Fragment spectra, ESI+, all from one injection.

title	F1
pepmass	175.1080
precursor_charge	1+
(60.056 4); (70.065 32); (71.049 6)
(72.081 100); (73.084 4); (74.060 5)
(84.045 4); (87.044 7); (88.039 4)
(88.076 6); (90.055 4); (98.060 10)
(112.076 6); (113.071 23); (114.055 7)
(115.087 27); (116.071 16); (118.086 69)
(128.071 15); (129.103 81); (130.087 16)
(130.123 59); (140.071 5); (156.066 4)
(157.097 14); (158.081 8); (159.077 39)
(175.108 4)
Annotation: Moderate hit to Gly-Val, CC(C)C(NC(=O)CN)C(=O)O; C7H14N2O3 as [M+H]+. The formula is firmer than the structure. Compound class: Organic acids and derivatives > Carboxylic acids and derivatives. It comes off at 0.4 min.
Assigned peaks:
  175.108 C7H15N2O3+ precursor
  159.077 C6H11N2O3+ (CH4 lost)
  157.097 C7H13N2O2+ (H2O lost)
  130.087 C6H12NO2+ (CH3NO lost)
  129.103 C6H13N2O+ (CH2O2 lost)
  128.071 C6H10NO2+ (CH5NO lost)
  118.086 C5H12NO2+ (C2H3NO lost)
  116.071 C5H10NO2+ (C2H5NO lost)
  115.087 C5H11N2O+ (C2H4O2 lost)
  114.055 C5H8NO2+ (C2H7NO lost)
  113.071 C5H9N2O+ (C2H6O2 lost)
  98.060 C5H8NO+ (C2H7NO2 lost)
  87.044 C4H7O2+ (C3H8N2O lost)
  84.045 C4H6NO+ (C3H9NO2 lost)
  72.081 C4H10N+
  70.065 C4H8N+

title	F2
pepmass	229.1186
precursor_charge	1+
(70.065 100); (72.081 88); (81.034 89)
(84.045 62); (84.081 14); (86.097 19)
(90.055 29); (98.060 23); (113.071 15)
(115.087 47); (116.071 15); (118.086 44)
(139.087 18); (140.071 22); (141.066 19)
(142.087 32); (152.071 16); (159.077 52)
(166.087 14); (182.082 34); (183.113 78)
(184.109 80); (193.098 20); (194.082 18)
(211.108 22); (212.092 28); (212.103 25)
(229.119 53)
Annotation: The ion is C10H17N2O4+. Class: Carboxylic acids and derivatives. It comes off at 0.4 min.
Assigned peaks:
  229.119 C10H17N2O4+ precursor
  212.092 C10H14NO4+ (NH3 lost)
  211.108 C10H15N2O3+ (H2O lost)
  194.082 C10H12NO3+ (H2O + NH3 lost)
  193.098 C10H13N2O2+ (2 H2O lost)
  183.113 C9H15N2O2+ (CH2O2 lost)
  182.082 C9H12NO3+ (CH5NO lost)
  166.087 C9H12NO2+ (CH5NO2 lost)
  159.077 C6H11N2O3+ (C4H6O lost)
  152.071 C8H10NO2+ (C2H7NO2 lost)
  142.087 C7H12NO2+ (C3H5NO2 lost)
  141.066 C6H9N2O2+ (C4H8O2 lost)
  140.071 C7H10NO2+ (C3H7NO2 lost)
  139.087 C7H11N2O+ (C3H6O3 lost)
  118.086 C5H12NO2+
  116.071 C5H10NO2+
  115.087 C5H11N2O+
  113.071 C5H9N2O+
  98.060 C5H8NO+
  90.055 C3H8NO2+
  86.097 C5H12N+
  84.081 C5H10N+
  84.045 C4H6NO+
  81.034 C5H5O+
  72.081 C4H10N+
  70.065 C4H8N+

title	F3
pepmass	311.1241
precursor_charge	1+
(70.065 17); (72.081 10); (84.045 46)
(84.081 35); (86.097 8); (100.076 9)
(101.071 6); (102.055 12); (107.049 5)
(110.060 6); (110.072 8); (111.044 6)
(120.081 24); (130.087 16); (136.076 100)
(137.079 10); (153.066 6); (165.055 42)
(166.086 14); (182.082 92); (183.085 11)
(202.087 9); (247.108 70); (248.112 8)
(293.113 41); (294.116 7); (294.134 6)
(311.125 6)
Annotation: Tentative: alpha-Glutamyl-Tyrosine (C14H18N2O6, [M+H]+), NC(CCC(=O)O)C(=O)NC(Cc1ccc(O)cc1)C(=O)O, or a close isomer. Compound class: Organic acids and derivatives / Carboxylic acids and derivatives. It comes off at 0.5 min.
Assigned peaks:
  311.125 C14H19N2O6+ precursor
  293.113 C14H17N2O5+ (H2O lost)
  247.108 C13H15N2O3+ (CH2O2 + H2O lost)
  202.087 C12H12NO2+
  182.082 C9H12NO3+
  166.086 C9H12NO2+
  165.055 C9H9O3+
  153.066 C7H9N2O2+
  136.076 C8H10NO+
  120.081 C8H10N+
  107.049 C7H7O+
  102.055 C4H8NO2+
  101.071 C4H9N2O+
  86.097 C5H12N+
  84.081 C5H10N+
  84.045 C4H6NO+

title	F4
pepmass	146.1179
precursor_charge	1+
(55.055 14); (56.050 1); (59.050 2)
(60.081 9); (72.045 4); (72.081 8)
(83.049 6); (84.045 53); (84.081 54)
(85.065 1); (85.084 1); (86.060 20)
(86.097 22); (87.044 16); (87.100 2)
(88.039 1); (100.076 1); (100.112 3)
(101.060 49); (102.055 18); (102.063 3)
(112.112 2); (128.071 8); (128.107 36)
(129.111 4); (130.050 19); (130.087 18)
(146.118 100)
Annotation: The ion is C7H16NO2+. It comes off at 0.4 min.
Assigned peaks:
  146.118 C7H16NO2+ precursor
  130.087 C6H12NO2+ (CH4 lost)
  128.107 C7H14NO+ (H2O lost)
  102.055 C4H8NO2+ (C3H8 lost)
  101.060 C5H9O2+ (C2H7N lost)
  100.112 C6H14N+ (CH2O2 lost)
  87.044 C4H7O2+ (C3H9N lost)
  86.097 C5H12N+ (C2H4O2 lost)
  86.060 C4H8NO+ (C3H8O lost)
  84.081 C5H10N+ (C2H6O2 lost)
  84.045 C4H6NO+ (C3H10O lost)
  83.049 C5H7O+ (C2H9NO lost)
  72.081 C4H10N+ (C3H6O2 lost)
  72.045 C3H6NO+ (C4H10O lost)
  60.081 C3H10N+ (C4H6O2 lost)
  55.055 C4H7+ (C3H9NO2 lost)

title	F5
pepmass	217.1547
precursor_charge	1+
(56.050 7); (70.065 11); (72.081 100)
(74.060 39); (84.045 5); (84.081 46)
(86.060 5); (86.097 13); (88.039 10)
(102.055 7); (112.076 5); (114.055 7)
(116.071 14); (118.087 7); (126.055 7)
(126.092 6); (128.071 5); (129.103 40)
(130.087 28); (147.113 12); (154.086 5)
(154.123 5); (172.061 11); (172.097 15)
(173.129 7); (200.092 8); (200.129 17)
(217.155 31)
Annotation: The ion is C10H21N2O3+. Class: Carboxylic acids and derivatives. It comes off at 0.4 min.
Assigned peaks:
  217.155 C10H21N2O3+ precursor
  200.129 C10H18NO3+ (NH3 lost)
  173.129 C8H17N2O2+ (C2H4O lost)
  172.097 C8H14NO3+ (C2H7N lost)
  154.123 C9H16NO+ (CH5NO2 lost)
  154.086 C8H12NO2+ (C2H9NO lost)
  147.113 C6H15N2O2+ (C4H6O lost)
  130.087 C6H12NO2+ (C4H9NO lost)
  129.103 C6H13N2O+ (C4H8O2 lost)
  128.071 C6H10NO2+ (C4H11NO lost)
  126.092 C7H12NO+ (C3H9NO2 lost)
  118.087 C5H12NO2+ (C5H9NO lost)
  116.071 C5H10NO2+
  114.055 C5H8NO2+
  112.076 C6H10NO+
  102.055 C4H8NO2+
  88.039 C3H6NO2+
  86.097 C5H12N+
  86.060 C4H8NO+
  84.081 C5H10N+
  84.045 C4H6NO+
  74.060 C3H8NO+
  72.081 C4H10N+
  70.065 C4H8N+
  56.050 C3H6N+

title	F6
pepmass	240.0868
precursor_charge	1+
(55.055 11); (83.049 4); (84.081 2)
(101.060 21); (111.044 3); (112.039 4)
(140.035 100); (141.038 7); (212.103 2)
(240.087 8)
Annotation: Ion C11H14NO5+, likely [M+H]+ of C11H13NO5; structure open. Class: Pyridines and derivatives. It comes off at 0.4 min.
Assigned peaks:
  240.087 C11H14NO5+ precursor
  140.035 C6H6NO3+
  101.060 C5H9O2+
  55.055 C4H7+

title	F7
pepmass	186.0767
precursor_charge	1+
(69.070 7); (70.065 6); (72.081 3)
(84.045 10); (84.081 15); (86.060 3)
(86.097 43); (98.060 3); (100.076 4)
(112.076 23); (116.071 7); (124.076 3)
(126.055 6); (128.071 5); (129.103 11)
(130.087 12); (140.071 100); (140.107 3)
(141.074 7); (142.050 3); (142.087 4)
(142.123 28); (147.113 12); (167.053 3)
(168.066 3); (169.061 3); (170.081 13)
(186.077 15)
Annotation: The ion is C8H12NO4+. It comes off at 0.4 min.
Assigned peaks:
  186.077 C8H12NO4+ precursor
  140.071 C7H10NO2+ (CH2O2 lost)
  130.087 C6H12NO2+ (C2O2 lost)
  128.071 C6H10NO2+ (C2H2O2 lost)
  126.055 C6H8NO2+ (C2H4O2 lost)
  116.071 C5H10NO2+ (C3H2O2 lost)
  112.076 C6H10NO+ (C2H2O3 lost)
  86.097 C5H12N+ (C3O4 lost)
  84.081 C5H10N+
  84.045 C4H6NO+
  70.065 C4H8N+
  69.070 C5H9+

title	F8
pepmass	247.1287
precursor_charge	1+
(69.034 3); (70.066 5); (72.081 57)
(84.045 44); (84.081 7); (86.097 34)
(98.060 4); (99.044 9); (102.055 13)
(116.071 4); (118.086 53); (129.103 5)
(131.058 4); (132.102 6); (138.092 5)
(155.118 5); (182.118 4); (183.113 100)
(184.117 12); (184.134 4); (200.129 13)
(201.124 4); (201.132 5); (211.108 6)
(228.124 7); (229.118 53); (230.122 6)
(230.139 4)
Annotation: Ion C10H19N2O5+, likely [M+H]+ of C10H18N2O5; structure open. Class: Carboxylic acids and derivatives. It comes off at 0.4 min.
Assigned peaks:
  229.118 C10H17N2O4+ (H2O lost)
  211.108 C10H15N2O3+ (2 H2O lost)
  183.113 C9H15N2O2+ (CH2O2 + H2O lost)
  155.118 C8H15N2O+ (C2H4O4 lost)
  138.092 C8H12NO+
  132.102 C6H14NO2+
  129.103 C6H13N2O+
  118.086 C5H12NO2+
  116.071 C5H10NO2+
  102.055 C4H8NO2+
  99.044 C5H7O2+
  86.097 C5H12N+
  84.081 C5H10N+
  84.045 C4H6NO+
  72.081 C4H10N+
  70.066 C4H8N+
Chance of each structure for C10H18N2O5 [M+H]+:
  49% H-glu-val-oh, CC(C)C(NC(=O)C(N)CCC(=O)O)C(=O)O
  9% gamma-glutamylvaline, CC(C)C(NC(=O)CCC(N)C(=O)O)C(=O)O
  42% other

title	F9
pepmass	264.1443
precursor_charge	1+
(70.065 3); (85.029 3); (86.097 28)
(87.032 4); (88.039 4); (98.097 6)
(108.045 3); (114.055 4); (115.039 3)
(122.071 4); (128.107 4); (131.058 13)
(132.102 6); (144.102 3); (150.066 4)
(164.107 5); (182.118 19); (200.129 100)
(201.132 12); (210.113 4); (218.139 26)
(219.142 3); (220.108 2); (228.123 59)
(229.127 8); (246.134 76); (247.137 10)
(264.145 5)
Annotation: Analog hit: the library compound | CC(C)CC(NC(C=O)C(O)C(O)C(O)CO)C(=O)O | [M+H]+ | delta -30.0106 | -CH2O. Ion C11H22NO6+, neutral C11H21NO6. The formula is firmer than the structure. It comes off at 0.3 min.
Assigned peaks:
  264.145 C11H22NO6+ precursor
  246.134 C11H20NO5+ (H2O lost)
  228.123 C11H18NO4+ (2 H2O lost)
  218.139 C10H20NO4+ (CH2O2 lost)
  210.113 C11H16NO3+ (3 H2O lost)
  200.129 C10H18NO3+ (CH2O2 + H2O lost)
  182.118 C10H16NO2+ (CH6O4 lost)
  164.107 C10H14NO+
  144.102 C7H14NO2+
  132.102 C6H14NO2+
  128.107 C7H14NO+
  114.055 C5H8NO2+
  98.097 C6H12N+
  88.039 C3H6NO2+
  86.097 C5H12N+
  85.029 C4H5O2+

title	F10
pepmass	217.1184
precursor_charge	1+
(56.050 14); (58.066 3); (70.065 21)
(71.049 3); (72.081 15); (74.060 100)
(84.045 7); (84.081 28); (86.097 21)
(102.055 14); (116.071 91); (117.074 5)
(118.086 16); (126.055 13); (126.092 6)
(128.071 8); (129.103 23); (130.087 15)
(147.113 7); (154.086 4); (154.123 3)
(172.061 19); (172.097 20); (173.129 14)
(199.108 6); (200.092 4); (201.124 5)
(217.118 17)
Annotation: Tentative: H-thr-pro-oh (C9H16N2O4, [M+H]+), O=C(O)C1CCCN1C(=O)C(N)C(C)O, or a close isomer. (Organic acids and derivatives > Carboxylic acids and derivatives). It comes off at 0.3 min.
Assigned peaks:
  217.118 C9H17N2O4+ precursor
  199.108 C9H15N2O3+ (H2O lost)
  172.097 C8H14NO3+ (CH3NO lost)
  172.061 C7H10NO4+ (C2H7N lost)
  154.086 C8H12NO2+ (CH5NO2 lost)
  147.113 C6H15N2O2+ (C3H2O2 lost)
  130.087 C6H12NO2+ (C3H5NO2 lost)
  129.103 C6H13N2O+ (C3H4O3 lost)
  128.071 C6H10NO2+ (C3H7NO2 lost)
  126.092 C7H12NO+ (C2H5NO3 lost)
  126.055 C6H8NO2+ (C3H9NO2 lost)
  116.071 C5H10NO2+
  102.055 C4H8NO2+
  86.097 C5H12N+
  84.081 C5H10N+
  84.045 C4H6NO+
  74.060 C3H8NO+
  72.081 C4H10N+
  70.065 C4H8N+
  58.066 C3H8N+
  56.050 C3H6N+

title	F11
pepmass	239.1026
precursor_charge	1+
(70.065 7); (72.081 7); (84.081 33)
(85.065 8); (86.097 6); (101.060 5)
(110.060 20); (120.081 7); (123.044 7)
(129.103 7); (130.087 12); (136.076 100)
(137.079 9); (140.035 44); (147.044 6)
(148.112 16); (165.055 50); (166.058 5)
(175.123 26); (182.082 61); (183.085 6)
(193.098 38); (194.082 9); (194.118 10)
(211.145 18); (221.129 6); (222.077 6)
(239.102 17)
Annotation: Formula C11H14N2O4, ion [M+H]+. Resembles Gly-Tyr (NCC(=O)NC(Cc1ccc(O)cc1)C(=O)O) but not peak for peak; possibly an isomer. Class: Organic acids and derivatives / Carboxylic acids and derivatives. It comes off at 0.4 min.
Assigned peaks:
  239.102 C11H15N2O4+ precursor
  222.077 C11H12NO4+ (NH3 lost)
  194.082 C10H12NO3+ (CH3NO lost)
  193.098 C10H13N2O2+ (CH2O2 lost)
  182.082 C9H12NO3+ (C2H3NO lost)
  165.055 C9H9O3+ (C2H6N2O lost)
  147.044 C9H7O2+ (C2H8N2O2 lost)
  140.035 C6H6NO3+ (C5H9NO lost)
  136.076 C8H10NO+
  130.087 C6H12NO2+
  123.044 C7H7O2+
  120.081 C8H10N+
  86.097 C5H12N+
  84.081 C5H10N+
  72.081 C4H10N+
  70.065 C4H8N+

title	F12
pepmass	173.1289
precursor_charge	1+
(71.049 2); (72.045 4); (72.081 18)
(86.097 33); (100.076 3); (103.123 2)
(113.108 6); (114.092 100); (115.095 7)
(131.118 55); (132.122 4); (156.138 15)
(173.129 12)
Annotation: [M+H]+ of N-(4-acetamidobutyl)acetamide (C8H16N2O2); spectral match. CC(=O)NCCCCNC(C)=O. (Organic acids and derivatives > Carboxylic acids and derivatives). It comes off at 0.5 min.
Assigned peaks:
  173.129 C8H17N2O2+ precursor
  131.118 C6H15N2O+ (C2H2O lost)
  114.092 C6H12NO+ (*CCCCNC(C)=O)
  113.108 C6H13N2+ (C2H4O2 lost)
  103.123 C5H15N2+ (C3H2O2 lost)
  100.076 C5H10NO+ (*CCCNC(C)=O)
  86.097 C5H12N+ (C3H5NO2 lost)
  72.081 C4H10N+
  72.045 C3H6NO+
  71.049 C4H7O+

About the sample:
Organism or sample type: Homo sapiens
Acquired on: Q Exactive
Preparation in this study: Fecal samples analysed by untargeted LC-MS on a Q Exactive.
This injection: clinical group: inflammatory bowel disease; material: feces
Title: IBD Stool Samples Metabolomics
Accession: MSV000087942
